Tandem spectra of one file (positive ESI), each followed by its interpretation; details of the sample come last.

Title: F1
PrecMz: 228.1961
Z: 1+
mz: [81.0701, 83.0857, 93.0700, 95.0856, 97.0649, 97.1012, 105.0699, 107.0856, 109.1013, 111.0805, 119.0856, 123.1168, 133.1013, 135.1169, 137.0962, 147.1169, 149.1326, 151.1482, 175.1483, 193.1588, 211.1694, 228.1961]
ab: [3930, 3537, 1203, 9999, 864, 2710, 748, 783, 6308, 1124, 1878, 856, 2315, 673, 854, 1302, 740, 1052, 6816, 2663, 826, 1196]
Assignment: Composition C13H26NO2+; not identified further. Likely class: Fatty Acyls. Estimated probability 1.00. Retention time: 9.4 min.
Annotated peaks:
- 81.0701: C6H9+
- 83.0857: C6H11+
- 93.0700: C7H9+
- 95.0856: C7H11+
- 97.0649: C6H9O+
- 97.1012: C7H13+
- 105.0699: C8H9+
- 107.0856: C8H11+
- 109.1013: C8H13+
- 111.0805: C7H11O+
- 119.0856: C9H11+
- 123.1168: C9H15+
- 133.1013: C10H13+ loss of C3H13NO2
- 135.1169: C10H15+ loss of C3H11NO2
- 147.1169: C11H15+ loss of C2H11NO2
- 149.1326: C11H17+ loss of C2H9NO2
- 151.1482: C11H19+ loss of C2H7NO2
- 175.1483: C13H19+ loss of 2 H2O + NH3
- 193.1588: C13H21O+ loss of H2O + NH3
- 211.1694: C13H23O2+ loss of NH3
- 228.1961: precursor

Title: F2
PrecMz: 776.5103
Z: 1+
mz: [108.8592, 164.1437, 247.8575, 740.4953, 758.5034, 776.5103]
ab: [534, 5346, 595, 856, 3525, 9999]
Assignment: Unassigned. Retention time: 9.4 min.

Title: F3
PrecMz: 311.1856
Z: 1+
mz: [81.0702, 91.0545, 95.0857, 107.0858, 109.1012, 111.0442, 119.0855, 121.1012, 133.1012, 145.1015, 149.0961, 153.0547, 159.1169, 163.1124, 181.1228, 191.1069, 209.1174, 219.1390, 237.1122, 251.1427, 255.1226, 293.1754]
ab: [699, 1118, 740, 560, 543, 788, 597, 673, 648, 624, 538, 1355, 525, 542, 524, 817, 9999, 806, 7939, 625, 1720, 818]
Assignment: Tentative composition C17H27O5+. Estimated probability 0.83. Retention time: 9.4 min.
Annotated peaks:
- 81.0702: C6H9+
- 91.0545: C7H7+
- 95.0857: C7H11+
- 107.0858: C8H11+
- 109.1012: C8H13+
- 111.0442: C6H7O2+
- 119.0855: C9H11+
- 121.1012: C9H13+
- 133.1012: C10H13+
- 145.1015: C11H13+
- 149.0961: C10H13O+
- 153.0547: C8H9O3+
- 159.1169: C12H15+
- 163.1124: C11H15O+
- 181.1228: C11H17O2+
- 191.1069: C12H15O2+
- 209.1174: C12H17O3+
- 219.1390: C14H19O2+ loss of C3H8O3
- 237.1122: C13H17O4+ loss of C4H10O
- 255.1226: C13H19O5+ loss of C4H8
- 293.1754: C17H25O4+ loss of H2O

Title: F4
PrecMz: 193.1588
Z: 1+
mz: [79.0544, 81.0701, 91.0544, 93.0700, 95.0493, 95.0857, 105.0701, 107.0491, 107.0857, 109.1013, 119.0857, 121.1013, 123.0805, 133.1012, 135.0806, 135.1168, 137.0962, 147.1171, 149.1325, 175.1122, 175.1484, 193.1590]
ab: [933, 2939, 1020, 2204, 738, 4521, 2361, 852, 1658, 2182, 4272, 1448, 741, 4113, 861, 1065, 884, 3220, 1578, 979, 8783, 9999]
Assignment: Composition C13H21O+; not identified further. Possibly formed in the source. Estimated probability 1.00. Retention time: 9.4 min.
Annotated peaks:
- 79.0544: C6H7+
- 81.0701: C6H9+
- 91.0544: C7H7+
- 93.0700: C7H9+
- 95.0493: C6H7O+ loss of C7H14
- 95.0857: C7H11+ loss of C6H10O
- 105.0701: C8H9+ loss of C5H12O
- 107.0491: C7H7O+ loss of C6H14
- 107.0857: C8H11+ loss of C5H10O
- 109.1013: C8H13+ loss of C5H8O
- 119.0857: C9H11+ loss of C4H10O
- 121.1013: C9H13+ loss of C4H8O
- 123.0805: C8H11O+ loss of C5H10
- 133.1012: C10H13+ loss of C3H8O
- 135.0806: C9H11O+ loss of C4H10
- 135.1168: C10H15+ loss of C3H6O
- 137.0962: C9H13O+ loss of C4H8
- 147.1171: C11H15+ loss of C2H6O
- 149.1325: C11H17+ loss of C2H4O
- 175.1484: C13H19+ loss of H2O
- 193.1590: precursor

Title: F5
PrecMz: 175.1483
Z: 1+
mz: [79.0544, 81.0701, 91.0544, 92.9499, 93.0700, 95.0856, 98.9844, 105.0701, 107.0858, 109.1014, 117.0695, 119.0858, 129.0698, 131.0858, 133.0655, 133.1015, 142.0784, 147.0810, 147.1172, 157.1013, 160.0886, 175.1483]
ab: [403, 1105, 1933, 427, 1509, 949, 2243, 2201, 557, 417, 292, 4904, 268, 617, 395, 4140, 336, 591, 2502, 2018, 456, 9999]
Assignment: Composition C13H19+; not identified further. Possibly formed in the source. Estimated probability 0.98. Retention time: 9.4 min.
Annotated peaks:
- 79.0544: C6H7+ loss of C7H12
- 81.0701: C6H9+ loss of C7H10
- 91.0544: C7H7+ loss of C6H12
- 93.0700: C7H9+ loss of C6H10
- 95.0856: C7H11+ loss of C6H8
- 105.0701: C8H9+ loss of C5H10
- 107.0858: C8H11+ loss of C5H8
- 109.1014: C8H13+ loss of C5H6
- 117.0695: C9H9+ loss of C4H10
- 119.0858: C9H11+ loss of C4H8
- 131.0858: C10H11+ loss of C3H8
- 133.1015: C10H13+ loss of C3H6
- 147.1172: C11H15+ loss of C2H4
- 175.1483: precursor

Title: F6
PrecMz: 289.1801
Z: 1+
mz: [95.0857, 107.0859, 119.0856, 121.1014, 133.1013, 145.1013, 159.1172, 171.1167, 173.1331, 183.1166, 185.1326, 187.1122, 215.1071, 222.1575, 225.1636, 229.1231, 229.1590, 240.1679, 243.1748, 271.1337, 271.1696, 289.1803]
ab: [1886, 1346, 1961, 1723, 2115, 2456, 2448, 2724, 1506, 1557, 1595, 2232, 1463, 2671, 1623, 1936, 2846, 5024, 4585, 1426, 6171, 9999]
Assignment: Composition C18H25O3+; not identified further. Estimated probability 0.99. Retention time: 9.4 min.
Annotated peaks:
- 95.0857: C7H11+
- 107.0859: C8H11+
- 119.0856: C9H11+
- 121.1014: C9H13+
- 133.1013: C10H13+
- 145.1013: C11H13+
- 159.1172: C12H15+
- 171.1167: C13H15+
- 173.1331: C13H17+
- 183.1166: C14H15+
- 185.1326: C14H17+
- 187.1122: C13H15O+
- 215.1071: C14H15O2+ loss of C4H10O
- 225.1636: C17H21+ loss of CH2O2 + H2O
- 229.1231: C15H17O2+ loss of C3H8O
- 229.1590: C16H21O+ loss of C2H4O2
- 243.1748: C17H23O+ loss of CH2O2
- 271.1696: C18H23O2+ loss of H2O
- 289.1803: precursor

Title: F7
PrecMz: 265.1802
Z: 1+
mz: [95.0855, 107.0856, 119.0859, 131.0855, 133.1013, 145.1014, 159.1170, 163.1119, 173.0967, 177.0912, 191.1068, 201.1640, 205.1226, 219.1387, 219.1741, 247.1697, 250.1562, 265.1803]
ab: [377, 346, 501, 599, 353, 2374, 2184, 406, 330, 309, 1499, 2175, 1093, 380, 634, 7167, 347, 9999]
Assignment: Likely formula C16H24O3 ([M+H]+, ion C16H25O3+). Estimated probability 0.90. Retention time: 9.5 min.
Annotated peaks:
- 95.0855: C7H11+
- 107.0856: C8H11+
- 119.0859: C9H11+
- 131.0855: C10H11+
- 133.1013: C10H13+
- 145.1014: C11H13+
- 159.1170: C12H15+
- 163.1119: C11H15O+
- 177.0912: C11H13O2+ loss of C5H12O
- 191.1068: C12H15O2+ loss of C4H10O
- 201.1640: C15H21+ loss of CH2O2 + H2O
- 205.1226: C13H17O2+ loss of C3H8O
- 219.1387: C14H19O2+ loss of C2H6O
- 219.1741: C15H23O+ loss of CH2O2
- 247.1697: C16H23O2+ loss of H2O
- 265.1803: precursor

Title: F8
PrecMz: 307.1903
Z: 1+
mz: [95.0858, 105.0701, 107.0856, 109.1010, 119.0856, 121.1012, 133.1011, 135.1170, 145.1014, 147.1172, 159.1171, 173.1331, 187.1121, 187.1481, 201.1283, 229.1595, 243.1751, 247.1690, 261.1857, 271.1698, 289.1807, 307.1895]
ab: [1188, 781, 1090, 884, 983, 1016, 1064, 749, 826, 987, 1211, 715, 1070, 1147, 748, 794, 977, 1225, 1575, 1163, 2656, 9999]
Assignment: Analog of parthenolide (C=C1C(=O)OC2C1CCC(C)=CCCC1(C)OC21); mass difference +58.0419, +C3H6O. That gives C18H26O4 ([M+H]+). Treat the relationship as a lead only. Retention time: 9.5 min.
Annotated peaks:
- 95.0858: C7H11+
- 105.0701: C8H9+
- 107.0856: C8H11+
- 109.1010: C8H13+
- 119.0856: C9H11+
- 121.1012: C9H13+
- 133.1011: C10H13+
- 145.1014: C11H13+
- 147.1172: C11H15+
- 159.1171: C12H15+
- 187.1121: C13H15O+
- 187.1481: C14H19+
- 201.1283: C14H17O+
- 229.1595: C16H21O+ loss of C2H6O3
- 243.1751: C17H23O+ loss of CH2O2 + H2O
- 247.1690: C16H23O2+ loss of C2H4O2
- 261.1857: C17H25O2+ loss of CH2O2
- 271.1698: C18H23O2+ loss of 2 H2O
- 289.1807: C18H25O3+ loss of H2O
- 307.1895: precursor

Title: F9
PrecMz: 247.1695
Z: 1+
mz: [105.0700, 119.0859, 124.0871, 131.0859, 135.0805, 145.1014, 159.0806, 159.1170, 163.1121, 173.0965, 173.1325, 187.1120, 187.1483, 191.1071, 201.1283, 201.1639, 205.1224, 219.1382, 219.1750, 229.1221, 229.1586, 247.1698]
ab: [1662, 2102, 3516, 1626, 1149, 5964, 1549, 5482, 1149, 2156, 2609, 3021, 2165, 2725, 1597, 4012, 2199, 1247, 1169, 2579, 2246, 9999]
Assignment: Composition C16H23O2+; not identified further. Estimated probability 1.00. Possibly an in-source product of F7. Retention time: 9.5 min.
Annotated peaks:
- 105.0700: C8H9+
- 119.0859: C9H11+
- 131.0859: C10H11+
- 135.0805: C9H11O+
- 145.1014: C11H13+
- 159.0806: C11H11O+ loss of C5H12O
- 159.1170: C12H15+ loss of C4H8O2
- 163.1121: C11H15O+ loss of C5H8O
- 173.0965: C12H13O+ loss of C4H10O
- 173.1325: C13H17+ loss of C3H6O2
- 187.1120: C13H15O+ loss of C3H8O
- 187.1483: C14H19+ loss of C2H4O2
- 191.1071: C12H15O2+ loss of C4H8
- 201.1283: C14H17O+ loss of C2H6O
- 201.1639: C15H21+ loss of CH2O2
- 205.1224: C13H17O2+ loss of C3H6
- 219.1382: C14H19O2+ loss of C2H4
- 219.1750: C15H23O+ loss of CO
- 229.1586: C16H21O+ loss of H2O
- 247.1698: precursor

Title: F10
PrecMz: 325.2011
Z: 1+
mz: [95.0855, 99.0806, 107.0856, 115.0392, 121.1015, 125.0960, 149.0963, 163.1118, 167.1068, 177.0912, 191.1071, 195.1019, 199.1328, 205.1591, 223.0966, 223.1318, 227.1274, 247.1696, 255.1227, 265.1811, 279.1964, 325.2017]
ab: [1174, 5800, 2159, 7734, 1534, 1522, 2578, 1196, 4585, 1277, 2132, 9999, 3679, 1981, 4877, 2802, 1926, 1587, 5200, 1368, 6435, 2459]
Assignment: Composition C18H29O5+; not identified further. Estimated probability 1.00. Retention time: 9.5 min.
Annotated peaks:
- 95.0855: C7H11+
- 99.0806: C6H11O+
- 107.0856: C8H11+
- 115.0392: C5H7O3+
- 121.1015: C9H13+
- 125.0960: C8H13O+
- 149.0963: C10H13O+
- 163.1118: C11H15O+
- 167.1068: C10H15O2+
- 177.0912: C11H13O2+
- 191.1071: C12H15O2+
- 195.1019: C11H15O3+
- 199.1328: C11H19O3+
- 205.1591: C14H21O+
- 223.0966: C12H15O4+
- 227.1274: C12H19O4+ loss of C6H10O
- 247.1696: C16H23O2+ loss of C2H6O3
- 255.1227: C13H19O5+ loss of C5H10
- 265.1811: C16H25O3+ loss of C2H4O2
- 279.1964: C17H27O3+ loss of CH2O2
- 325.2017: precursor

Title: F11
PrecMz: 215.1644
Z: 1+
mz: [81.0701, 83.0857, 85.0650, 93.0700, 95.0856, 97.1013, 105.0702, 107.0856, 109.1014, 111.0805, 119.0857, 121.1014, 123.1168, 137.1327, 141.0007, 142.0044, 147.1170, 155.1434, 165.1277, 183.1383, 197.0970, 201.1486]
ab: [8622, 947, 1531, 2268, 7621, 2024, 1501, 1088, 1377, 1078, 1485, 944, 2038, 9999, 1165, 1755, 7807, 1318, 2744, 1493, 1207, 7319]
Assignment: Likely formula C12H22O3 ([M+H]+, ion C12H23O3+). Estimated probability 0.94. Retention time: 9.5 min.
Annotated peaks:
- 81.0701: C6H9+
- 83.0857: C6H11+
- 85.0650: C5H9O+
- 93.0700: C7H9+
- 95.0856: C7H11+
- 97.1013: C7H13+
- 105.0702: C8H9+
- 107.0856: C8H11+
- 109.1014: C8H13+
- 111.0805: C7H11O+
- 119.0857: C9H11+ loss of C3H12O3
- 121.1014: C9H13+ loss of C3H10O3
- 123.1168: C9H15+ loss of C3H8O3
- 137.1327: C10H17+ loss of C2H6O3
- 147.1170: C11H15+ loss of CH8O3
- 155.1434: C10H19O+ loss of C2H4O2
- 165.1277: C11H17O+ loss of CH6O2
- 183.1383: C11H19O2+ loss of CH4O
- 201.1486: C11H21O3+ loss of CH2

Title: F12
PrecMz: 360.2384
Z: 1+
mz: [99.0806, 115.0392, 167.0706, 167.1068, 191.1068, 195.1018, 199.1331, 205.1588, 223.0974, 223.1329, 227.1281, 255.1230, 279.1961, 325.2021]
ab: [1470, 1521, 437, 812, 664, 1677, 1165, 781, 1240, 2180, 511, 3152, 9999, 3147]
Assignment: Likely formula C18H30O6 ([M+NH4]+, ion C18H34NO6+). Estimated probability 0.99. Retention time: 9.5 min.
Annotated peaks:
- 99.0806: C6H11O+
- 115.0392: C5H7O3+
- 167.0706: C9H11O3+
- 167.1068: C10H15O2+
- 191.1068: C12H15O2+
- 195.1018: C11H15O3+
- 199.1331: C11H19O3+
- 227.1281: C12H19O4+
- 279.1961: C17H27O3+ loss of CH7NO3
- 325.2021: C18H29O5+ loss of H2O + NH3

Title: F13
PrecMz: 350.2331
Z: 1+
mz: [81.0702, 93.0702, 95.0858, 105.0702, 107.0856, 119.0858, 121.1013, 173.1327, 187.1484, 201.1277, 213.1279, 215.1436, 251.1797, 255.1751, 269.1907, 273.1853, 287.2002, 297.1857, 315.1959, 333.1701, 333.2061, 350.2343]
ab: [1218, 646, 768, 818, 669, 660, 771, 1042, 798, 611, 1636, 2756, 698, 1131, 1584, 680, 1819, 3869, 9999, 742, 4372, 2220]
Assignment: Likely formula C20H28O4 ([M+NH4]+, ion C20H32NO4+). Estimated probability 0.99. Retention time: 9.6 min.
Annotated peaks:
- 81.0702: C6H9+
- 93.0702: C7H9+
- 95.0858: C7H11+
- 105.0702: C8H9+
- 107.0856: C8H11+
- 119.0858: C9H11+
- 121.1013: C9H13+
- 173.1327: C13H17+
- 187.1484: C14H19+
- 201.1277: C14H17O+
- 215.1436: C15H19O+
- 251.1797: C19H23+ loss of CH9NO4
- 255.1751: C18H23O+ loss of C2H9NO3
- 269.1907: C19H25O+ loss of CH7NO3
- 273.1853: C18H25O2+ loss of C2H7NO2
- 287.2002: C19H27O2+ loss of CH5NO2
- 297.1857: C20H25O2+ loss of 2 H2O + NH3
- 315.1959: C20H27O3+ loss of H2O + NH3
- 333.2061: C20H29O4+ loss of NH3
- 350.2343: precursor

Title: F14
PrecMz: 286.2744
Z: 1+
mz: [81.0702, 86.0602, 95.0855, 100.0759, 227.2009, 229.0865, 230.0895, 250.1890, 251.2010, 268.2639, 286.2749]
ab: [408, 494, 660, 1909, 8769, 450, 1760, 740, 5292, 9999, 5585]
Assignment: Composition C17H36NO2+; not identified further. Estimated probability 1.00. Retention time: 9.6 min.
Annotated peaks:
- 81.0702: C6H9+
- 86.0602: C4H8NO+
- 95.0855: C7H11+
- 100.0759: C5H10NO+
- 227.2009: C14H27O2+ loss of C3H9N
- 268.2639: C17H34NO+ loss of H2O
- 286.2749: precursor

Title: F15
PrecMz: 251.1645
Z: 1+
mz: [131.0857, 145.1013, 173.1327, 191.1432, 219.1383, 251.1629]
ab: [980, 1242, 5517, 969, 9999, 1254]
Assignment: Likely formula C15H22O3 ([M+H]+, ion C15H23O3+). Estimated probability 0.96. Retention time: 9.6 min.
Annotated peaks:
- 131.0857: C10H11+
- 145.1013: C11H13+
- 173.1327: C13H17+ loss of C2H6O3
- 191.1432: C13H19O+ loss of C2H4O2
- 219.1383: C14H19O2+ loss of CH4O
- 251.1629: precursor
Candidates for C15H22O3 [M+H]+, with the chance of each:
- C=C1C2CCC(C)(C)C1CCC(=O)C2C(=O)OC, p=6%
- 3-(2-adamantyl)-2-(methoxymethyl)prop-2-enoic acid, COCC(=CC1C2CC3CC(C2)CC1C3)C(=O)O, p=4%
- something else, p=90%

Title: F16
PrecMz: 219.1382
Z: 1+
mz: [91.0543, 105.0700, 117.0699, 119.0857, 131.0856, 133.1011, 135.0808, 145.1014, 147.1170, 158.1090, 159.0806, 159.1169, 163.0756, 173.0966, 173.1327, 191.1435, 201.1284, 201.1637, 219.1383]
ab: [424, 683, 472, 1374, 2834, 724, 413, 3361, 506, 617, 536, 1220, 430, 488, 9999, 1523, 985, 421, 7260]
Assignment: Composition C14H19O2+; not identified further. Estimated probability 1.00. Retention time: 9.6 min.
Annotated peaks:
- 91.0543: C7H7+
- 105.0700: C8H9+
- 117.0699: C9H9+
- 119.0857: C9H11+
- 131.0856: C10H11+ loss of C4H8O2
- 133.1011: C10H13+ loss of C4H6O2
- 135.0808: C9H11O+ loss of C5H8O
- 145.1014: C11H13+ loss of C3H6O2
- 147.1170: C11H15+ loss of C3H4O2
- 159.0806: C11H11O+ loss of C3H8O
- 159.1169: C12H15+ loss of C2H4O2
- 163.0756: C10H11O2+ loss of C4H8
- 173.0966: C12H13O+ loss of C2H6O
- 173.1327: C13H17+ loss of CH2O2
- 191.1435: C13H19O+ loss of CO
- 201.1284: C14H17O+ loss of H2O
- 219.1383: precursor

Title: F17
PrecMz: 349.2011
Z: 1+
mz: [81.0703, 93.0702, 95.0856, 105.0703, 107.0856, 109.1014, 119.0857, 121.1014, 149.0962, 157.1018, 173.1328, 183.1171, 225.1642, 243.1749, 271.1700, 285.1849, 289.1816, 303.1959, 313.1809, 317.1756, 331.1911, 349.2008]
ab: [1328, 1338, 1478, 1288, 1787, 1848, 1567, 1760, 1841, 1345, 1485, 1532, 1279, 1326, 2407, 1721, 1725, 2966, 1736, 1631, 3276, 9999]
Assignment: Composition C20H29O5+; not identified further. Estimated probability 1.00. Retention time: 9.6 min.
Annotated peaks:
- 81.0703: C6H9+
- 93.0702: C7H9+
- 95.0856: C7H11+
- 105.0703: C8H9+
- 107.0856: C8H11+
- 109.1014: C8H13+
- 119.0857: C9H11+
- 121.1014: C9H13+
- 149.0962: C10H13O+
- 157.1018: C12H13+
- 173.1328: C13H17+
- 183.1171: C14H15+
- 225.1642: C17H21+
- 243.1749: C17H23O+
- 271.1700: C18H23O2+ loss of C2H6O3
- 285.1849: C19H25O2+ loss of CH2O2 + H2O
- 303.1959: C19H27O3+ loss of CH2O2
- 313.1809: C20H25O3+ loss of 2 H2O
- 317.1756: C19H25O4+ loss of CH4O
- 331.1911: C20H27O4+ loss of H2O
- 349.2008: precursor

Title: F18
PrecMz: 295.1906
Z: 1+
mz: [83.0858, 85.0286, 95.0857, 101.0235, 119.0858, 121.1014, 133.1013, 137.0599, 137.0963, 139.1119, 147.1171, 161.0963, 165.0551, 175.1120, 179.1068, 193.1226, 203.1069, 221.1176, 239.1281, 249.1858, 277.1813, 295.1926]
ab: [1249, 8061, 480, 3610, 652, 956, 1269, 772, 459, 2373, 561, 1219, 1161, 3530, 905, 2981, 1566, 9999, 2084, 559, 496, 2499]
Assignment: Likely formula C17H26O4 ([M+H]+, ion C17H27O4+). Estimated probability 0.87. Retention time: 9.6 min.
Annotated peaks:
- 83.0858: C6H11+
- 85.0286: C4H5O2+
- 95.0857: C7H11+
- 101.0235: C4H5O3+
- 119.0858: C9H11+
- 121.1014: C9H13+
- 133.1013: C10H13+
- 137.0599: C8H9O2+
- 137.0963: C9H13O+
- 139.1119: C9H15O+
- 147.1171: C11H15+
- 161.0963: C11H13O+
- 165.0551: C9H9O3+
- 175.1120: C12H15O+
- 179.1068: C11H15O2+
- 193.1226: C12H17O2+
- 221.1176: C13H17O3+ loss of C4H10O
- 239.1281: C13H19O4+ loss of C4H8
- 249.1858: C16H25O2+ loss of CH2O2
- 295.1926: precursor

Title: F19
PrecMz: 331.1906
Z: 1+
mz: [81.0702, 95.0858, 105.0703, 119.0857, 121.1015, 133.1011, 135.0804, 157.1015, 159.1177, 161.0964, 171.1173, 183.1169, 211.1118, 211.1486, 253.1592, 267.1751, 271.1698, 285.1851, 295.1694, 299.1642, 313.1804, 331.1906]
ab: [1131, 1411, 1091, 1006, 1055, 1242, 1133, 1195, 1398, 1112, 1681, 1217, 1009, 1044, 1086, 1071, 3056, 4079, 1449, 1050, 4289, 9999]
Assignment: Composition C20H27O4+; not identified further. Estimated probability 1.00. Retention time: 9.6 min.
Annotated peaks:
- 81.0702: C6H9+
- 95.0858: C7H11+
- 105.0703: C8H9+
- 119.0857: C9H11+
- 121.1015: C9H13+
- 133.1011: C10H13+
- 135.0804: C9H11O+
- 157.1015: C12H13+
- 159.1177: C12H15+
- 161.0964: C11H13O+
- 171.1173: C13H15+
- 183.1169: C14H15+
- 211.1118: C15H15O+
- 211.1486: C16H19+
- 253.1592: C18H21O+ loss of C2H6O3
- 267.1751: C19H23O+ loss of CH2O2 + H2O
- 271.1698: C18H23O2+ loss of C2H4O2
- 285.1851: C19H25O2+ loss of CH2O2
- 295.1694: C20H23O2+ loss of 2 H2O
- 299.1642: C19H23O3+ loss of CH4O
- 313.1804: C20H25O3+ loss of H2O
- 331.1906: precursor

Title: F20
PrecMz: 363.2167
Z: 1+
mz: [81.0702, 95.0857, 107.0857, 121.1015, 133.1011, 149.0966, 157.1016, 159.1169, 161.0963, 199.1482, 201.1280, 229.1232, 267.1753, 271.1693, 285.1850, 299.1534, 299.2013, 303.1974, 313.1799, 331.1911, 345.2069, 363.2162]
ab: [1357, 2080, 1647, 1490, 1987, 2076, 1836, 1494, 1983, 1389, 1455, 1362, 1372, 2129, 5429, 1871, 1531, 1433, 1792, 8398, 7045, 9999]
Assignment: Likely formula C21H30O5 ([M+H]+, ion C21H31O5+). Estimated probability 0.95. Retention time: 9.6 min.
Annotated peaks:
- 81.0702: C6H9+
- 95.0857: C7H11+
- 107.0857: C8H11+
- 121.1015: C9H13+
- 133.1011: C10H13+
- 149.0966: C10H13O+
- 157.1016: C12H13+
- 159.1169: C12H15+
- 161.0963: C11H13O+
- 199.1482: C15H19+
- 201.1280: C14H17O+
- 229.1232: C15H17O2+
- 267.1753: C19H23O+ loss of C2H8O4
- 271.1693: C18H23O2+ loss of C3H8O3
- 285.1850: C19H25O2+ loss of C2H6O3
- 299.2013: C20H27O2+ loss of CH2O2 + H2O
- 313.1799: C20H25O3+ loss of CH6O2
- 331.1911: C20H27O4+ loss of CH4O
- 345.2069: C21H29O4+ loss of H2O
- 363.2162: precursor

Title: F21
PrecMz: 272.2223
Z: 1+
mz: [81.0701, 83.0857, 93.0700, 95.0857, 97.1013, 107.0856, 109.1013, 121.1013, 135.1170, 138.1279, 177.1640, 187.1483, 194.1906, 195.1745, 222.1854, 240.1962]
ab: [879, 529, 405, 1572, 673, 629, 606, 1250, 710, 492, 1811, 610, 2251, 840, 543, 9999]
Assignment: Composition C15H30NO3+; not identified further. Estimated probability 1.00. Retention time: 9.7 min.
Annotated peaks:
- 81.0701: C6H9+
- 83.0857: C6H11+
- 93.0700: C7H9+
- 95.0857: C7H11+
- 97.1013: C7H13+
- 107.0856: C8H11+
- 109.1013: C8H13+
- 121.1013: C9H13+
- 135.1170: C10H15+
- 138.1279: C9H16N+
- 177.1640: C13H21+ loss of C2H9NO3
- 187.1483: C14H19+ loss of CH11NO3
- 194.1906: C13H24N+ loss of C2H6O3
- 195.1745: C13H23O+ loss of C2H7NO2
- 222.1854: C14H24NO+ loss of CH6O2
- 240.1962: C14H26NO2+ loss of CH4O

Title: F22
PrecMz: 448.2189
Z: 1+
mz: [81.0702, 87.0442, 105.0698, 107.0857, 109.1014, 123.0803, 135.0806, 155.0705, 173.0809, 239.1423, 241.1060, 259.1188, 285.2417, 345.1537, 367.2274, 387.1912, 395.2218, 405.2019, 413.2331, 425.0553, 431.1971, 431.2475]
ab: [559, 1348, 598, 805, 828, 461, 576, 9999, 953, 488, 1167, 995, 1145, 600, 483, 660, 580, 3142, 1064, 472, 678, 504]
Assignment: Likely formula C20H30O10 ([M+NH4]+, ion C20H34NO10+). Estimated probability 0.96. Retention time: 9.7 min.
Annotated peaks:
- 81.0702: C6H9+
- 87.0442: C4H7O2+
- 105.0698: C8H9+
- 107.0857: C8H11+
- 109.1014: C8H13+
- 123.0803: C8H11O+
- 135.0806: C9H11O+
- 155.0705: C8H11O3+
- 173.0809: C8H13O4+
- 259.1188: C12H19O6+
Candidates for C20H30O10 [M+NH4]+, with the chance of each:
- CC1CC(=O)OC(C)CC(=O)OC(C)CC(=O)OC(C)CC(=O)OC(C)CC(=O)O1, p=44%
- something else, p=56%

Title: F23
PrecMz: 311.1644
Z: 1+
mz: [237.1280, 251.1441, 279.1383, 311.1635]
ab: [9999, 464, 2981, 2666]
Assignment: Composition C20H23O3+; not identified further. Estimated probability 1.00. Retention time: 9.7 min.
Annotated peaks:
- 237.1280: C17H17O+ loss of C3H6O2
- 251.1441: C18H19O+ loss of C2H4O2
- 279.1383: C19H19O2+ loss of CH4O
- 311.1635: precursor

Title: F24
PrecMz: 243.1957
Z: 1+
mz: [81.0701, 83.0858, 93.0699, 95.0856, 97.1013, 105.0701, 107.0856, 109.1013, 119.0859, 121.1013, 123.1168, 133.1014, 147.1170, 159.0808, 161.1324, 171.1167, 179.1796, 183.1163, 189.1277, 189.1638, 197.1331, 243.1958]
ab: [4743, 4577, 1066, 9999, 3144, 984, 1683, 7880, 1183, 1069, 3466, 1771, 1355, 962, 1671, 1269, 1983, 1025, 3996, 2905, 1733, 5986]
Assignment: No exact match. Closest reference: Brassylic acid, O=C(O)CCCCCCCCCCCC(=O)O ([M+H-H2O]+ 227.1642), shifted by +16.0313 (+CH4). That gives C14H27O3+. The scaffold is a hypothesis. Retention time: 9.7 min.
Annotated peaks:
- 81.0701: C6H9+
- 83.0858: C6H11+
- 93.0699: C7H9+
- 95.0856: C7H11+
- 97.1013: C7H13+
- 105.0701: C8H9+
- 107.0856: C8H11+
- 109.1013: C8H13+
- 119.0859: C9H11+
- 121.1013: C9H13+
- 123.1168: C9H15+
- 133.1014: C10H13+
- 147.1170: C11H15+ loss of C3H12O3
- 161.1324: C12H17+ loss of C2H10O3
- 179.1796: C13H23+ loss of CH2O2 + H2O
- 189.1638: C14H21+ loss of 3 H2O
- 243.1958: precursor

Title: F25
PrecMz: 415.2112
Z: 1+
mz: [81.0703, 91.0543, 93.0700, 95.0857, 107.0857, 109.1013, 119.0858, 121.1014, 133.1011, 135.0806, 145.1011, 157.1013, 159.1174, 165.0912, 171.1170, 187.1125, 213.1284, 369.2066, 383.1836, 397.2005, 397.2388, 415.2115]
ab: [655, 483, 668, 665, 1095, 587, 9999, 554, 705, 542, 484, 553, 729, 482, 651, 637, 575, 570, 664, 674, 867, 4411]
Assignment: Composition C24H31O6+; not identified further. Estimated probability 0.92. Retention time: 9.7 min.
Annotated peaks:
- 81.0703: C6H9+
- 91.0543: C7H7+
- 93.0700: C7H9+
- 95.0857: C7H11+
- 107.0857: C8H11+
- 109.1013: C8H13+
- 119.0858: C9H11+
- 121.1014: C9H13+
- 133.1011: C10H13+
- 135.0806: C9H11O+
- 145.1011: C11H13+
- 157.1013: C12H13+
- 159.1174: C12H15+
- 165.0912: C10H13O2+
- 171.1170: C13H15+
- 187.1125: C13H15O+
- 213.1284: C15H17O+
- 369.2066: C23H29O4+ loss of CH2O2
- 397.2005: C24H29O5+ loss of H2O
- 415.2115: precursor

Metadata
Source given for the study: environmental samples
Mass spectrometer: Q Exactive
Preparation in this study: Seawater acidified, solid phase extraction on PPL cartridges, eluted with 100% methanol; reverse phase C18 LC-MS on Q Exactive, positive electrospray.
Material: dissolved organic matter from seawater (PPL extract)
Extract: solid phase extraction (PPL), methanol
Method: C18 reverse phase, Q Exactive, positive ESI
Study: Lab ETNP 2017 and 2018
